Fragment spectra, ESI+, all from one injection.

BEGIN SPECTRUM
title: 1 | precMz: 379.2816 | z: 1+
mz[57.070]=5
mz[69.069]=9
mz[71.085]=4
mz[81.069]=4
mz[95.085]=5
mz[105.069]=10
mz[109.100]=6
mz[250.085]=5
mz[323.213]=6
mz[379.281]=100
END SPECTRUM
[M+Na]+ of MG 18:1, C21H40O4. This ion alone may not settle the call. It comes off at 18.0 min.
Peaks:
57.070: C4H9+
69.069: C5H9+
71.085: C5H11+
81.069: C6H9+
95.085: C7H11+
105.069: C8H9+
109.100: C8H13+
379.281: precursor

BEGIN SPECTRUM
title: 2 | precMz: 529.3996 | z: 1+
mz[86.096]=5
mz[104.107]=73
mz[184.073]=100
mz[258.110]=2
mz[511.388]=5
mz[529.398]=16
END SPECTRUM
Level 4: C32H53N2O4+. It comes off at 18.0 min.
Peaks:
86.096: C5H12N+
104.107: C5H14NO+
184.073: C9H12O4+•
511.388: C32H51N2O3+
529.398: precursor

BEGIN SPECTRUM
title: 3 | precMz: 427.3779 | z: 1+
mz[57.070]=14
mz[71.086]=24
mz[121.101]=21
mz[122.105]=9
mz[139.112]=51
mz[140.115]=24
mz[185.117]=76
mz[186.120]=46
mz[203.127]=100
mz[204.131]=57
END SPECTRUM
Ion C26H51O4+, likely [M+H]+ of C26H50O4; structure open. It comes off at 18.0 min.
Chance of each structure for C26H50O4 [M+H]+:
0.10 bis (2ethylhexyl) sebacate, CCCCC(CC)COC(=O)CCCCCCCCC(=O)OCC(CC)CCCC
0.10 Dioctyl sebacate, CCCCCCCCOC(=O)CCCCCCCCC(=O)OCCCCCCCC
0.03 bis(6-methylheptyl) decanedioate, CC(C)CCCCCOC(=O)CCCCCCCCC(=O)OCCCCCC(C)C
0.77 none of these
Peaks:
57.070: C4H9+
71.086: C5H11+
121.101: C9H13+
139.112: C9H15O+
185.117: C10H17O3+
203.127: C10H19O4+

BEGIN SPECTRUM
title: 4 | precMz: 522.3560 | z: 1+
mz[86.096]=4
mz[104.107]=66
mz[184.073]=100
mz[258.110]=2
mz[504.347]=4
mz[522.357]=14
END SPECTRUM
lysophosphatidylcholine; LPC 18:1; C26H52NO7P; [M+H]+. It comes off at 18.0 min.
Peaks:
86.096: C5H12N+
104.107: C5H14NO+
184.073: C5H15NO4P+
522.357: precursor

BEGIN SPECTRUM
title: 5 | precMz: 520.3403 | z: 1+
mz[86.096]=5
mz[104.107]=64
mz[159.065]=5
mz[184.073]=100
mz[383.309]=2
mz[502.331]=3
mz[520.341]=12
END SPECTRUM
Level 3: LPC 18:2 | C26H50NO7P | [M+H]+. It comes off at 18.0 min.
Peaks:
86.096: C5H12N+
104.107: C5H14NO+
159.065: C7H11O4+
184.073: C5H15NO4P+
520.341: precursor

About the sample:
Species: Homo sapiens
Instrument: Orbitrap Eclipse
Preparation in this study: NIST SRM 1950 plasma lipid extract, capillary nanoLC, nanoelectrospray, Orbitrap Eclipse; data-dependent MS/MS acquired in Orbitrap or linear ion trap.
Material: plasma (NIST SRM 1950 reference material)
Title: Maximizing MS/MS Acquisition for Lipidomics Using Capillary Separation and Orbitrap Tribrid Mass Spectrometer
Keywords: lipidomics, nanoLC, tribrid instrument
MassIVE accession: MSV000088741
